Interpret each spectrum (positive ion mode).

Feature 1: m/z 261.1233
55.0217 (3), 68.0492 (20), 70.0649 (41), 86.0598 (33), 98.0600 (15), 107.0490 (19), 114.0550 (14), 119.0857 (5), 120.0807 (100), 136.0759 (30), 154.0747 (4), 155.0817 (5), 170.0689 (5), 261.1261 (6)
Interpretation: The ion is C14H17N2O3+. Likely class: Carboxylic acids and derivatives. (p = 1.00). tR 6.6 min.
Peak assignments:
68.0492 C4H6N+ loss of C10H11NO3
70.0649 C4H8N+ loss of C10H9NO3
86.0598 C4H8NO+ loss of C10H9NO2
98.0600 C5H8NO+ loss of C9H9NO2
107.0490 C7H7O+ loss of C7H10N2O2
114.0550 C5H8NO2+ loss of C9H9NO
119.0857 C9H11+ loss of C5H6N2O3
120.0807 C8H10N+ loss of C6H7NO3
136.0759 C8H10NO+ loss of C6H7NO2
155.0817 C7H11N2O2+ loss of C7H6O
261.1261 C14H17N2O3+ (precursor)

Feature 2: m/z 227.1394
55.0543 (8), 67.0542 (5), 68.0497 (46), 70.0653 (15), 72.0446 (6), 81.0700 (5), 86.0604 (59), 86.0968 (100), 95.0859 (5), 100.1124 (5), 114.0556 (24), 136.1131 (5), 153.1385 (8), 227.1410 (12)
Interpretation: Tentative: cyclo(L-Leu-L-4-Hyp) (C11H18N2O3, [M+H]+), CC(C)CC1NC(=O)C2CC(O)CN2C1=O, or a close isomer. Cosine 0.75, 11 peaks. tR 6.1 min.
Peak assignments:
67.0542 C5H7+ loss of C6H12N2O3
68.0497 C4H6N+ loss of C7H13NO3
70.0653 C4H8N+ loss of C7H11NO3
72.0446 C3H6NO+ loss of C8H13NO2
81.0700 C6H9+ loss of C5H10N2O3
86.0604 C4H8NO+ loss of C7H11NO2
86.0968 C5H12N+ loss of C6H7NO3
114.0556 C5H8NO2+ loss of C6H11NO
153.1385 C9H17N2+ loss of C2H2O3
227.1410 C11H19N2O3+ (precursor)

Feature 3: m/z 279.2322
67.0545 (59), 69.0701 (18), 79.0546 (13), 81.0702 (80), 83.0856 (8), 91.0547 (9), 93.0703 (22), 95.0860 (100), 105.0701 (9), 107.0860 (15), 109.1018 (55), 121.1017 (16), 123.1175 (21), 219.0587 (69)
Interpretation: The ion is C18H31O2+. Likely class: Fatty Acyls. (p = 1.00). tR 6.8 min.
Peak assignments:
67.0545 C5H7+
69.0701 C5H9+
79.0546 C6H7+
81.0702 C6H9+ loss of C12H22O2
83.0856 C6H11+ loss of C12H20O2
91.0547 C7H7+ loss of C11H24O2
93.0703 C7H9+ loss of C11H22O2
95.0860 C7H11+ loss of C11H20O2
105.0701 C8H9+ loss of C10H22O2
107.0860 C8H11+ loss of C10H20O2
109.1018 C8H13+ loss of C10H18O2
121.1017 C9H13+ loss of C9H18O2
123.1175 C9H15+ loss of C9H16O2

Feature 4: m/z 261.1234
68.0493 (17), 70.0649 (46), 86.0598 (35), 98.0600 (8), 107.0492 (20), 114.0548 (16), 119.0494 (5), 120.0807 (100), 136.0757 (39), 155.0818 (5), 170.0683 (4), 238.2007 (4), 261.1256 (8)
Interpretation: The ion is C14H17N2O3+. Likely class: Carboxylic acids and derivatives. (p = 1.00). tR 6.4 min.
Peak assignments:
68.0493 C4H6N+ loss of C10H11NO3
70.0649 C4H8N+ loss of C10H9NO3
86.0598 C4H8NO+ loss of C10H9NO2
98.0600 C5H8NO+ loss of C9H9NO2
107.0492 C7H7O+ loss of C7H10N2O2
114.0548 C5H8NO2+ loss of C9H9NO
119.0494 C8H7O+ loss of C6H10N2O2
120.0807 C8H10N+ loss of C6H7NO3
136.0757 C8H10NO+ loss of C6H7NO2
155.0818 C7H11N2O2+ loss of C7H6O
261.1256 C14H17N2O3+ (precursor)

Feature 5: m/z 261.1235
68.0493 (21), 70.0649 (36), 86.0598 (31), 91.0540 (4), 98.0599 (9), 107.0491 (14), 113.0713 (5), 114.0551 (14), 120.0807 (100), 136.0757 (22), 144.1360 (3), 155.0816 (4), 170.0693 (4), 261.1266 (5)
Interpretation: Ion C14H17N2O3+, likely [M+H]+ of C14H16N2O3; structure open. Likely class: Carboxylic acids and derivatives. (p = 0.94). tR 6.0 min.
Peak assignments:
68.0493 C4H6N+ loss of C10H11NO3
70.0649 C4H8N+ loss of C10H9NO3
86.0598 C4H8NO+ loss of C10H9NO2
98.0599 C5H8NO+ loss of C9H9NO2
107.0491 C7H7O+ loss of C7H10N2O2
113.0713 C5H9N2O+ loss of C9H8O2
114.0551 C5H8NO2+ loss of C9H9NO
120.0807 C8H10N+ loss of C6H7NO3
136.0757 C8H10NO+ loss of C6H7NO2
155.0816 C7H11N2O2+ loss of C7H6O
Ranked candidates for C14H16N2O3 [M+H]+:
0.30 cyclo(Phe-4-Hyp), O=C1C(Cc2ccccc2)N=C(O)C2CC(O)CN12
0.27 cyclo(tyrosyl-prolyl), O=C1NC(Cc2ccc(O)cc2)C(=O)N2CCCC12
0.09 cyclo(-L-Phe-D-6-Hyp), O=C1C(Cc2ccccc2)N=C(O)C2(O)CCCN12
0.03 O=C1NC(Cc2ccccc2)C(=O)N2CCC(O)C12
0.31 not listed

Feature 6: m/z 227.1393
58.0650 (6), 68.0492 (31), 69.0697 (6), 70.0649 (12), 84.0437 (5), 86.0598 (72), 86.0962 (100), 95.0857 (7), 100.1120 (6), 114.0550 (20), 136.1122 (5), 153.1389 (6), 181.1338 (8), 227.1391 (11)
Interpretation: C11H18N2O3, [M+H]+: cyclo(L-Leu-L-4-Hyp) or an isomer (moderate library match). C1(CC(C)C)NC(=O)C2CC(O)CN2C1=O. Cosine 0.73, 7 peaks. tR 6.4 min.
Peak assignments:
68.0492 C4H6N+ loss of C7H13NO3
86.0598 C4H8NO+ loss of C7H11NO2
86.0962 C5H12N+ loss of C6H7NO3
114.0550 C5H8NO2+ loss of C6H11NO
136.1122 C9H14N+ loss of C2H5NO3
153.1389 C9H17N2+ loss of C2H2O3
181.1338 C10H17N2O+ loss of CH2O2
227.1391 C11H19N2O3+ (precursor)

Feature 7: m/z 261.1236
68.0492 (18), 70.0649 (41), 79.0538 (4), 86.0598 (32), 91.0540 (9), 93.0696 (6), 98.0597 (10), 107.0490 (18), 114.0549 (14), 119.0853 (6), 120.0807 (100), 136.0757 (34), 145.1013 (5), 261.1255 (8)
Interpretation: The ion is C14H17N2O3+. Likely class: Carboxylic acids and derivatives. (p = 1.00). tR 6.2 min.
Peak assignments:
68.0492 C4H6N+ loss of C10H11NO3
70.0649 C4H8N+ loss of C10H9NO3
79.0538 C6H7+ loss of C8H10N2O3
86.0598 C4H8NO+ loss of C10H9NO2
91.0540 C7H7+ loss of C7H10N2O3
93.0696 C7H9+ loss of C7H8N2O3
98.0597 C5H8NO+ loss of C9H9NO2
107.0490 C7H7O+ loss of C7H10N2O2
114.0549 C5H8NO2+ loss of C9H9NO
119.0853 C9H11+ loss of C5H6N2O3
120.0807 C8H10N+ loss of C6H7NO3
136.0757 C8H10NO+ loss of C6H7NO2
145.1013 C11H13+ loss of C3H4N2O3
261.1255 C14H17N2O3+ (precursor)

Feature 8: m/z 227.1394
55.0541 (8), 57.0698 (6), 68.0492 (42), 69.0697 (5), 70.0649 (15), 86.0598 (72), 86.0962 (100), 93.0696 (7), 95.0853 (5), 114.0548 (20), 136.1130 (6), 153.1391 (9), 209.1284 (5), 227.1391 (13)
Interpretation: Level 3: C11H18N2O3 | [M+H]+ | cyclo(L-Leu-L-4-Hyp) or isomer | N12CC(O)CC1C(=O)NC(CC(C)C)C2=O. (Organic acids and derivatives / Carboxylic acids and derivatives). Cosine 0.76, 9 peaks. tR 6.6 min.
Peak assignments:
68.0492 C4H6N+ loss of C7H13NO3
69.0697 C5H9+ loss of C6H10N2O3
70.0649 C4H8N+ loss of C7H11NO3
86.0598 C4H8NO+ loss of C7H11NO2
86.0962 C5H12N+ loss of C6H7NO3
93.0696 C7H9+ loss of C4H10N2O3
114.0548 C5H8NO2+ loss of C6H11NO
153.1391 C9H17N2+ loss of C2H2O3
227.1391 C11H19N2O3+ (precursor)

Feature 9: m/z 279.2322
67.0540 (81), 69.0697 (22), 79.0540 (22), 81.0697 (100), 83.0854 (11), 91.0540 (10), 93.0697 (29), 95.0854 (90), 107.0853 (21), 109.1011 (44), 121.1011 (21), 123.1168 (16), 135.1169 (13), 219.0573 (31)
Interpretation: The ion is C18H31O2+. Likely class: Fatty Acyls. (p = 1.00). tR 6.8 min.
Peak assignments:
67.0540 C5H7+
69.0697 C5H9+
79.0540 C6H7+
81.0697 C6H9+ loss of C12H22O2
83.0854 C6H11+ loss of C12H20O2
91.0540 C7H7+ loss of C11H24O2
93.0697 C7H9+ loss of C11H22O2
95.0854 C7H11+ loss of C11H20O2
107.0853 C8H11+ loss of C10H20O2
109.1011 C8H13+ loss of C10H18O2
121.1011 C9H13+ loss of C9H18O2
123.1168 C9H15+ loss of C9H16O2
135.1169 C10H15+ loss of C8H16O2

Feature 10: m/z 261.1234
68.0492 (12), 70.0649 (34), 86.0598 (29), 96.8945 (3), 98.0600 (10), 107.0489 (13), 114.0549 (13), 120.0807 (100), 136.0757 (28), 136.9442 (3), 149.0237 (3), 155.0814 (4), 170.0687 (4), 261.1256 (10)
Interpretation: The ion is C14H17N2O3+. Likely class: Carboxylic acids and derivatives. (p = 1.00). tR 5.8 min.
Peak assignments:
68.0492 C4H6N+ loss of C10H11NO3
70.0649 C4H8N+ loss of C10H9NO3
86.0598 C4H8NO+ loss of C10H9NO2
98.0600 C5H8NO+ loss of C9H9NO2
107.0489 C7H7O+ loss of C7H10N2O2
114.0549 C5H8NO2+ loss of C9H9NO
120.0807 C8H10N+ loss of C6H7NO3
136.0757 C8H10NO+ loss of C6H7NO2
155.0814 C7H11N2O2+ loss of C7H6O
261.1256 C14H17N2O3+ (precursor)

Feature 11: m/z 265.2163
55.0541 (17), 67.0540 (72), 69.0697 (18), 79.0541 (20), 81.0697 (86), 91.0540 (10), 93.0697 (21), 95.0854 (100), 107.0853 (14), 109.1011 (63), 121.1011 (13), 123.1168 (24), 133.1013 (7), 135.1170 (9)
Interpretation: The ion is C17H29O2+. Likely class: Fatty Acyls. (p = 1.00). tR 6.1 min.
Peak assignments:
55.0541 C4H7+
67.0540 C5H7+ loss of C12H22O2
69.0697 C5H9+ loss of C12H20O2
79.0541 C6H7+ loss of C11H22O2
81.0697 C6H9+ loss of C11H20O2
91.0540 C7H7+ loss of C10H22O2
93.0697 C7H9+ loss of C10H20O2
95.0854 C7H11+ loss of C10H18O2
107.0853 C8H11+ loss of C9H18O2
109.1011 C8H13+ loss of C9H16O2
121.1011 C9H13+ loss of C8H16O2
123.1168 C9H15+ loss of C8H14O2
133.1013 C10H13+ loss of C7H16O2
135.1170 C10H15+ loss of C7H14O2

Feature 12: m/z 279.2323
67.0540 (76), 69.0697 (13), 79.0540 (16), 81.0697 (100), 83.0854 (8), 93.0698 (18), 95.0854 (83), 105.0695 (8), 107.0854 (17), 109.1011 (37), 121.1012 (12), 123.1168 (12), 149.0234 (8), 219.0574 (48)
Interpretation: The ion is C18H31O2+. (p = 1.00). tR 6.7 min.
Peak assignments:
67.0540 C5H7+
69.0697 C5H9+
79.0540 C6H7+
81.0697 C6H9+ loss of C12H22O2
83.0854 C6H11+ loss of C12H20O2
93.0698 C7H9+ loss of C11H22O2
95.0854 C7H11+ loss of C11H20O2
105.0695 C8H9+ loss of C10H22O2
107.0854 C8H11+ loss of C10H20O2
109.1011 C8H13+ loss of C10H18O2
121.1012 C9H13+ loss of C9H18O2
123.1168 C9H15+ loss of C9H16O2

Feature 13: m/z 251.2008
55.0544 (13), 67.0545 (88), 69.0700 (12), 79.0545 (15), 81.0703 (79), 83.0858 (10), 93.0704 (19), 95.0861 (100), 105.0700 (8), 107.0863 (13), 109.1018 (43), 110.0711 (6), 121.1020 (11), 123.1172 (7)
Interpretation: The ion is C16H27O2+. Likely class: Fatty Acyls. (p = 1.00). tR 6.0 min.
Peak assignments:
55.0544 C4H7+ loss of C12H20O2
67.0545 C5H7+ loss of C11H20O2
69.0700 C5H9+ loss of C11H18O2
79.0545 C6H7+ loss of C10H20O2
81.0703 C6H9+ loss of C10H18O2
83.0858 C6H11+ loss of C10H16O2
93.0704 C7H9+ loss of C9H18O2
95.0861 C7H11+ loss of C9H16O2
105.0700 C8H9+ loss of C8H18O2
107.0863 C8H11+ loss of C8H16O2
109.1018 C8H13+ loss of C8H14O2
121.1020 C9H13+ loss of C7H14O2
123.1172 C9H15+ loss of C7H12O2

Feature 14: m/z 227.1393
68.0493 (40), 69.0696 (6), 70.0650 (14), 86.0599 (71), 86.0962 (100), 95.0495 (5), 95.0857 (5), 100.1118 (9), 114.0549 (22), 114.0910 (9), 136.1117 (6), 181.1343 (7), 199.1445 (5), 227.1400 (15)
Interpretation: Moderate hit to cyclo(L-Leu-L-4-Hyp), CC(C)CC1NC(=O)C2CC(O)CN2C1=O; C11H18N2O3 as [M+H]+. The formula is firmer than the structure. Class: Organic acids and derivatives / Carboxylic acids and derivatives. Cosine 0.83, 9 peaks. tR 6.7 min.
Peak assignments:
68.0493 C4H6N+ loss of C7H13NO3
86.0599 C4H8NO+ loss of C7H11NO2
86.0962 C5H12N+ loss of C6H7NO3
114.0549 C5H8NO2+ loss of C6H11NO
114.0910 C6H12NO+ loss of C5H7NO2
136.1117 C9H14N+ loss of C2H5NO3
181.1343 C10H17N2O+ loss of CH2O2
199.1445 C10H19N2O2+ loss of CO
227.1400 C11H19N2O3+ (precursor)

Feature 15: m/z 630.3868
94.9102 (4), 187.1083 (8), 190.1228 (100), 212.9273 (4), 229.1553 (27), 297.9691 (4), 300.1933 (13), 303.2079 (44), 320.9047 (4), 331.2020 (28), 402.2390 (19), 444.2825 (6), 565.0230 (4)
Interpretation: No annotation. tR 5.8 min.

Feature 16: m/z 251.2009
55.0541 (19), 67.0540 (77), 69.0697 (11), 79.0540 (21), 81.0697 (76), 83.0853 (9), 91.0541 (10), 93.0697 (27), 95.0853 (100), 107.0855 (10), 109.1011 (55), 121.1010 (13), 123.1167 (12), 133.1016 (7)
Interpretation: The ion is C16H27O2+. Likely class: Fatty Acyls. (p = 1.00). tR 5.8 min.
Peak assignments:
55.0541 C4H7+ loss of C12H20O2
67.0540 C5H7+ loss of C11H20O2
69.0697 C5H9+ loss of C11H18O2
79.0540 C6H7+ loss of C10H20O2
81.0697 C6H9+ loss of C10H18O2
83.0853 C6H11+ loss of C10H16O2
91.0541 C7H7+ loss of C9H20O2
93.0697 C7H9+ loss of C9H18O2
95.0853 C7H11+ loss of C9H16O2
107.0855 C8H11+ loss of C8H16O2
109.1011 C8H13+ loss of C8H14O2
121.1010 C9H13+ loss of C7H14O2
123.1167 C9H15+ loss of C7H12O2
133.1016 C10H13+ loss of C6H14O2

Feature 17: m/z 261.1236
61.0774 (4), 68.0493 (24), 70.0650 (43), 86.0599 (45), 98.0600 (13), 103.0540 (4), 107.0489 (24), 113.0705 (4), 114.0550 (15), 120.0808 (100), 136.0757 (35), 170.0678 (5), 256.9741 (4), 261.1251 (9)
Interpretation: Ion C14H17N2O3+, likely [M+H]+ of C14H16N2O3; structure open. Likely class: Carboxylic acids and derivatives. (p = 0.94). tR 5.9 min.
Peak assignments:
68.0493 C4H6N+ loss of C10H11NO3
70.0650 C4H8N+ loss of C10H9NO3
86.0599 C4H8NO+ loss of C10H9NO2
98.0600 C5H8NO+ loss of C9H9NO2
103.0540 C8H7+ loss of C6H10N2O3
107.0489 C7H7O+ loss of C7H10N2O2
113.0705 C5H9N2O+ loss of C9H8O2
114.0550 C5H8NO2+ loss of C9H9NO
120.0808 C8H10N+ loss of C6H7NO3
136.0757 C8H10NO+ loss of C6H7NO2
261.1251 C14H17N2O3+ (precursor)
Ranked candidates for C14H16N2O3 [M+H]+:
0.30 cyclo(Phe-4-Hyp), O=C1C(Cc2ccccc2)N=C(O)C2CC(O)CN12
0.27 cyclo(tyrosyl-prolyl), O=C1NC(Cc2ccc(O)cc2)C(=O)N2CCCC12
0.09 cyclo(-L-Phe-D-6-Hyp), O=C1C(Cc2ccccc2)N=C(O)C2(O)CCCN12
0.03 O=C1NC(Cc2ccccc2)C(=O)N2CCC(O)C12
0.31 not listed

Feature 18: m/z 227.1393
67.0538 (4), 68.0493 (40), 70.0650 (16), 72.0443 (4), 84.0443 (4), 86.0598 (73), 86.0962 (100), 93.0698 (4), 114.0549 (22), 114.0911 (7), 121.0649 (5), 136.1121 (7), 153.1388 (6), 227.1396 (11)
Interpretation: Tentative: cyclo(L-Leu-L-4-Hyp) (C11H18N2O3, [M+H]+), CC(C)CC1NC(=O)C2CC(O)CN2C1=O, or a close isomer. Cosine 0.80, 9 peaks. tR 6.5 min.
Peak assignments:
67.0538 C5H7+ loss of C6H12N2O3
68.0493 C4H6N+ loss of C7H13NO3
70.0650 C4H8N+ loss of C7H11NO3
72.0443 C3H6NO+ loss of C8H13NO2
86.0598 C4H8NO+ loss of C7H11NO2
86.0962 C5H12N+ loss of C6H7NO3
93.0698 C7H9+ loss of C4H10N2O3
114.0549 C5H8NO2+ loss of C6H11NO
114.0911 C6H12NO+ loss of C5H7NO2
136.1121 C9H14N+ loss of C2H5NO3
153.1388 C9H17N2+ loss of C2H2O3
227.1396 C11H19N2O3+ (precursor)

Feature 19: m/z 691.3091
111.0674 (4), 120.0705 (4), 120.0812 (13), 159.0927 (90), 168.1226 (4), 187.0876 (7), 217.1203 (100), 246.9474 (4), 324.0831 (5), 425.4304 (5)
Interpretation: Unassigned. tR 6.6 min.

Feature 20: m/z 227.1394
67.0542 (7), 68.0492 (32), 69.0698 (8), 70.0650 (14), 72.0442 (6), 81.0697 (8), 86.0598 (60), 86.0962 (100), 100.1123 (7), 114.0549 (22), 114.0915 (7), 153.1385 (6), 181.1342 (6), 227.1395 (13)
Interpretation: [M+H]+ of C11H18N2O3. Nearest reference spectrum cyclo(L-Leu-L-4-Hyp), N1C(=O)C2CC(O)CN2C(=O)C1CC(C)C; the fit is partial, so an isomer is as likely. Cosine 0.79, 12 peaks. tR 6.6 min.
Peak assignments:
67.0542 C5H7+ loss of C6H12N2O3
68.0492 C4H6N+ loss of C7H13NO3
69.0698 C5H9+ loss of C6H10N2O3
70.0650 C4H8N+ loss of C7H11NO3
72.0442 C3H6NO+ loss of C8H13NO2
81.0697 C6H9+ loss of C5H10N2O3
86.0598 C4H8NO+ loss of C7H11NO2
86.0962 C5H12N+ loss of C6H7NO3
114.0549 C5H8NO2+ loss of C6H11NO
114.0915 C6H12NO+ loss of C5H7NO2
153.1385 C9H17N2+ loss of C2H2O3
181.1342 C10H17N2O+ loss of CH2O2
227.1395 C11H19N2O3+ (precursor)

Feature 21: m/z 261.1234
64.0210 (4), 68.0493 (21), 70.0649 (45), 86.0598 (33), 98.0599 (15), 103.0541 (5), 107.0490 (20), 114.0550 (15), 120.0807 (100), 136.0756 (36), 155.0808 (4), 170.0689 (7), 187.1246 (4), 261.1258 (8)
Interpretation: The ion is C14H17N2O3+. Likely class: Carboxylic acids and derivatives. (p = 1.00). tR 6.4 min.
Peak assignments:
68.0493 C4H6N+ loss of C10H11NO3
70.0649 C4H8N+ loss of C10H9NO3
86.0598 C4H8NO+ loss of C10H9NO2
98.0599 C5H8NO+ loss of C9H9NO2
103.0541 C8H7+ loss of C6H10N2O3
107.0490 C7H7O+ loss of C7H10N2O2
114.0550 C5H8NO2+ loss of C9H9NO
120.0807 C8H10N+ loss of C6H7NO3
136.0756 C8H10NO+ loss of C6H7NO2
155.0808 C7H11N2O2+ loss of C7H6O
261.1258 C14H17N2O3+ (precursor)

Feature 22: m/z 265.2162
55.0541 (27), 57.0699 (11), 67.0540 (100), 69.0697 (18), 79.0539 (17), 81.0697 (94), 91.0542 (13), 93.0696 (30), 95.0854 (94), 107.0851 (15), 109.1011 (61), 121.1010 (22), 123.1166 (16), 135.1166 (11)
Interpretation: The ion is C17H29O2+. Likely class: Fatty Acyls. (p = 1.00). tR 6.4 min.
Peak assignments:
55.0541 C4H7+
57.0699 C4H9+
67.0540 C5H7+ loss of C12H22O2
69.0697 C5H9+ loss of C12H20O2
79.0539 C6H7+ loss of C11H22O2
81.0697 C6H9+ loss of C11H20O2
91.0542 C7H7+ loss of C10H22O2
93.0696 C7H9+ loss of C10H20O2
95.0854 C7H11+ loss of C10H18O2
107.0851 C8H11+ loss of C9H18O2
109.1011 C8H13+ loss of C9H16O2
121.1010 C9H13+ loss of C8H16O2
123.1166 C9H15+ loss of C8H14O2
135.1166 C10H15+ loss of C7H14O2

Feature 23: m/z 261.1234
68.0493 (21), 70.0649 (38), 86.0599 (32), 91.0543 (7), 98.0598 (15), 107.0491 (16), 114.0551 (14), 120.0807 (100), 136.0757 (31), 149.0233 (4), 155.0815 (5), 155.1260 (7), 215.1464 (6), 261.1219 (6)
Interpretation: The ion is C14H17N2O3+. Likely class: Carboxylic acids and derivatives. (p = 1.00). tR 6.0 min.
Peak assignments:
68.0493 C4H6N+ loss of C10H11NO3
70.0649 C4H8N+ loss of C10H9NO3
86.0599 C4H8NO+ loss of C10H9NO2
91.0543 C7H7+ loss of C7H10N2O3
98.0598 C5H8NO+ loss of C9H9NO2
107.0491 C7H7O+ loss of C7H10N2O2
114.0551 C5H8NO2+ loss of C9H9NO
120.0807 C8H10N+ loss of C6H7NO3
136.0757 C8H10NO+ loss of C6H7NO2
149.0233 C8H5O3+ loss of C6H12N2
155.0815 C7H11N2O2+ loss of C7H6O
261.1219 C14H17N2O3+ (precursor)

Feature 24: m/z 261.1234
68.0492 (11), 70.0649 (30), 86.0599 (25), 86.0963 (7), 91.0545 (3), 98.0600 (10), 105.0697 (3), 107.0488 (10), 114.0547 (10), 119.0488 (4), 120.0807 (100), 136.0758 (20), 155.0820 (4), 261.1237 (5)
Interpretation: The ion is C14H17N2O3+. Likely class: Carboxylic acids and derivatives. Possibly formed in the source. (p = 1.00). tR 5.7 min.
Peak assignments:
68.0492 C4H6N+ loss of C10H11NO3
70.0649 C4H8N+ loss of C10H9NO3
86.0599 C4H8NO+ loss of C10H9NO2
86.0963 C5H12N+ loss of C9H5NO3
98.0600 C5H8NO+ loss of C9H9NO2
107.0488 C7H7O+ loss of C7H10N2O2
114.0547 C5H8NO2+ loss of C9H9NO
120.0807 C8H10N+ loss of C6H7NO3
136.0758 C8H10NO+ loss of C6H7NO2
155.0820 C7H11N2O2+ loss of C7H6O
261.1237 C14H17N2O3+ (precursor)

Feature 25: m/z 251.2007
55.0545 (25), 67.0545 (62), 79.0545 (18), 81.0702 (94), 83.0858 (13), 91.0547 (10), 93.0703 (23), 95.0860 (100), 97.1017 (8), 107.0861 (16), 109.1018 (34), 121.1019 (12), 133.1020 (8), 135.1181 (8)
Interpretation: The ion is C16H27O2+. (p = 1.00). tR 6.7 min.
Peak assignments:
55.0545 C4H7+ loss of C12H20O2
67.0545 C5H7+ loss of C11H20O2
79.0545 C6H7+ loss of C10H20O2
81.0702 C6H9+ loss of C10H18O2
83.0858 C6H11+ loss of C10H16O2
91.0547 C7H7+ loss of C9H20O2
93.0703 C7H9+ loss of C9H18O2
95.0860 C7H11+ loss of C9H16O2
97.1017 C7H13+ loss of C9H14O2
107.0861 C8H11+ loss of C8H16O2
109.1018 C8H13+ loss of C8H14O2
121.1019 C9H13+ loss of C7H14O2
133.1020 C10H13+ loss of C6H14O2

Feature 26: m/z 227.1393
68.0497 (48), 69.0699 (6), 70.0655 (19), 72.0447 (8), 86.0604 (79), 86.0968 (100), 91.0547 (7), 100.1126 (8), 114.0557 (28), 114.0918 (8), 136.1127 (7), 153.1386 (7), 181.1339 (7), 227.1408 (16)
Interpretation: C11H18N2O3, [M+H]+: cyclo(L-Leu-L-4-Hyp) or an isomer (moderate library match). CC(C)CC1NC(=O)C2CC(O)CN2C1=O. Belongs to Organic acids and derivatives / Carboxylic acids and derivatives. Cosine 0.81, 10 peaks. tR 6.8 min.
Peak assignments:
68.0497 C4H6N+ loss of C7H13NO3
69.0699 C5H9+ loss of C6H10N2O3
70.0655 C4H8N+ loss of C7H11NO3
72.0447 C3H6NO+ loss of C8H13NO2
86.0604 C4H8NO+ loss of C7H11NO2
86.0968 C5H12N+ loss of C6H7NO3
114.0557 C5H8NO2+ loss of C6H11NO
114.0918 C6H12NO+ loss of C5H7NO2
136.1127 C9H14N+ loss of C2H5NO3
153.1386 C9H17N2+ loss of C2H2O3
181.1339 C10H17N2O+ loss of CH2O2
227.1408 C11H19N2O3+ (precursor)

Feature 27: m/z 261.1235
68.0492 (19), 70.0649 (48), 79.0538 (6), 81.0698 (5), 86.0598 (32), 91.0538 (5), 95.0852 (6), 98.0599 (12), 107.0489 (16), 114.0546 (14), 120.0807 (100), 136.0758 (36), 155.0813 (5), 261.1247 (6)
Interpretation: Ion C14H17N2O3+, likely [M+H]+ of C14H16N2O3; structure open. Likely class: Carboxylic acids and derivatives. (p = 0.93). tR 6.7 min.
Peak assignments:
68.0492 C4H6N+ loss of C10H11NO3
70.0649 C4H8N+ loss of C10H9NO3
79.0538 C6H7+ loss of C8H10N2O3
81.0698 C6H9+ loss of C8H8N2O3
86.0598 C4H8NO+ loss of C10H9NO2
91.0538 C7H7+ loss of C7H10N2O3
95.0852 C7H11+ loss of C7H6N2O3
98.0599 C5H8NO+ loss of C9H9NO2
107.0489 C7H7O+ loss of C7H10N2O2
114.0546 C5H8NO2+ loss of C9H9NO
120.0807 C8H10N+ loss of C6H7NO3
136.0758 C8H10NO+ loss of C6H7NO2
155.0813 C7H11N2O2+ loss of C7H6O
261.1247 C14H17N2O3+ (precursor)
Ranked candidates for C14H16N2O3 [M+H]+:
0.30 cyclo(Phe-4-Hyp), O=C1C(Cc2ccccc2)N=C(O)C2CC(O)CN12
0.27 cyclo(tyrosyl-prolyl), O=C1NC(Cc2ccc(O)cc2)C(=O)N2CCCC12
0.09 cyclo(-L-Phe-D-6-Hyp), O=C1C(Cc2ccccc2)N=C(O)C2(O)CCCN12
0.03 O=C1NC(Cc2ccccc2)C(=O)N2CCC(O)C12
0.31 not listed

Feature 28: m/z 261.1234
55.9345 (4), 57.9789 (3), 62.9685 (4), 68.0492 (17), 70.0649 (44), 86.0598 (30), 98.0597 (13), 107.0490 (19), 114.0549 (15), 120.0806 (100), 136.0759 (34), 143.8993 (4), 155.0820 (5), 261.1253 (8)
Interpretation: The ion is C14H17N2O3+. Likely class: Carboxylic acids and derivatives. (p = 1.00). tR 6.3 min.
Peak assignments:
68.0492 C4H6N+ loss of C10H11NO3
70.0649 C4H8N+ loss of C10H9NO3
86.0598 C4H8NO+ loss of C10H9NO2
98.0597 C5H8NO+ loss of C9H9NO2
107.0490 C7H7O+ loss of C7H10N2O2
114.0549 C5H8NO2+ loss of C9H9NO
120.0806 C8H10N+ loss of C6H7NO3
136.0759 C8H10NO+ loss of C6H7NO2
155.0820 C7H11N2O2+ loss of C7H6O
261.1253 C14H17N2O3+ (precursor)

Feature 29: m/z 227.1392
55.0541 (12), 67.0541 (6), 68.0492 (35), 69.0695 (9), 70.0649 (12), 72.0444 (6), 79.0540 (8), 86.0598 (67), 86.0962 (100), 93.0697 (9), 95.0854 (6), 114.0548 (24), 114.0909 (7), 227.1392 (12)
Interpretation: [M+H]+ of C11H18N2O3. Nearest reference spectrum cyclo(L-Leu-L-4-Hyp), OC1CC2C(=O)NC(CC(C)C)C(=O)N2C1; the fit is partial, so an isomer is as likely. Class: Organic acids and derivatives > Carboxylic acids and derivatives. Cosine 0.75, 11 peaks. tR 6.2 min.
Peak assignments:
67.0541 C5H7+ loss of C6H12N2O3
68.0492 C4H6N+ loss of C7H13NO3
69.0695 C5H9+ loss of C6H10N2O3
70.0649 C4H8N+ loss of C7H11NO3
72.0444 C3H6NO+ loss of C8H13NO2
86.0598 C4H8NO+ loss of C7H11NO2
86.0962 C5H12N+ loss of C6H7NO3
93.0697 C7H9+ loss of C4H10N2O3
114.0548 C5H8NO2+ loss of C6H11NO
114.0909 C6H12NO+ loss of C5H7NO2
227.1392 C11H19N2O3+ (precursor)

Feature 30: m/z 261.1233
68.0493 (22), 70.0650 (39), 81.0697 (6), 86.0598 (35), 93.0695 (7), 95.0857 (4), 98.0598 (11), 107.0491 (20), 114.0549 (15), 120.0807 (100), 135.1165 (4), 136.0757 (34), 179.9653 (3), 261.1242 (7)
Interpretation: The ion is C14H17N2O3+. (p = 1.00). tR 6.8 min.
Peak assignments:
68.0493 C4H6N+ loss of C10H11NO3
70.0650 C4H8N+ loss of C10H9NO3
81.0697 C6H9+ loss of C8H8N2O3
86.0598 C4H8NO+ loss of C10H9NO2
93.0695 C7H9+ loss of C7H8N2O3
95.0857 C7H11+ loss of C7H6N2O3
98.0598 C5H8NO+ loss of C9H9NO2
107.0491 C7H7O+ loss of C7H10N2O2
114.0549 C5H8NO2+ loss of C9H9NO
120.0807 C8H10N+ loss of C6H7NO3
135.1165 C10H15+ loss of C4H2N2O3
136.0757 C8H10NO+ loss of C6H7NO2
261.1242 C14H17N2O3+ (precursor)

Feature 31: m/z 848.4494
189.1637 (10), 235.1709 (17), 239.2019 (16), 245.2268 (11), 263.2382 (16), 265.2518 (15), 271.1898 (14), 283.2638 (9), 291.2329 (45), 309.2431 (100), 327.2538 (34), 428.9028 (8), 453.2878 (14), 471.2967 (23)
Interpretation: Unassigned. tR 6.3 min.

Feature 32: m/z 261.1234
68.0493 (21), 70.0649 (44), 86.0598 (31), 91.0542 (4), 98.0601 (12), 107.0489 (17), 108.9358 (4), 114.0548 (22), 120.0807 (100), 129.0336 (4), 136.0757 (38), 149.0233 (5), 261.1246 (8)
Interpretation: The ion is C14H17N2O3+. (p = 1.00). tR 6.2 min.
Peak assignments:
68.0493 C4H6N+ loss of C10H11NO3
70.0649 C4H8N+ loss of C10H9NO3
86.0598 C4H8NO+ loss of C10H9NO2
91.0542 C7H7+ loss of C7H10N2O3
98.0601 C5H8NO+ loss of C9H9NO2
107.0489 C7H7O+ loss of C7H10N2O2
114.0548 C5H8NO2+ loss of C9H9NO
120.0807 C8H10N+ loss of C6H7NO3
129.0336 C9H5O+ loss of C5H12N2O2
136.0757 C8H10NO+ loss of C6H7NO2
149.0233 C8H5O3+ loss of C6H12N2
261.1246 C14H17N2O3+ (precursor)

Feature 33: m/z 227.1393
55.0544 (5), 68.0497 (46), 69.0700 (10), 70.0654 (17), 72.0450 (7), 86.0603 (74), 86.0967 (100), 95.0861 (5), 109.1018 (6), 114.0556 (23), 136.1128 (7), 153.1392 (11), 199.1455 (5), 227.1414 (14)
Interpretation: [M+H]+ of C11H18N2O3. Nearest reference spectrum cyclo(L-Leu-L-4-Hyp), C(C(C)C)C1NC(=O)C2CC(O)CN2C1=O; the fit is partial, so an isomer is as likely. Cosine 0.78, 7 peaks. tR 5.9 min.
Peak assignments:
68.0497 C4H6N+ loss of C7H13NO3
86.0603 C4H8NO+ loss of C7H11NO2
86.0967 C5H12N+ loss of C6H7NO3
114.0556 C5H8NO2+ loss of C6H11NO
136.1128 C9H14N+ loss of C2H5NO3
153.1392 C9H17N2+ loss of C2H2O3
227.1414 C11H19N2O3+ (precursor)

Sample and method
Species: Amycolatopsis japonicum
MS platform: Orbitrap ID-X
Preparation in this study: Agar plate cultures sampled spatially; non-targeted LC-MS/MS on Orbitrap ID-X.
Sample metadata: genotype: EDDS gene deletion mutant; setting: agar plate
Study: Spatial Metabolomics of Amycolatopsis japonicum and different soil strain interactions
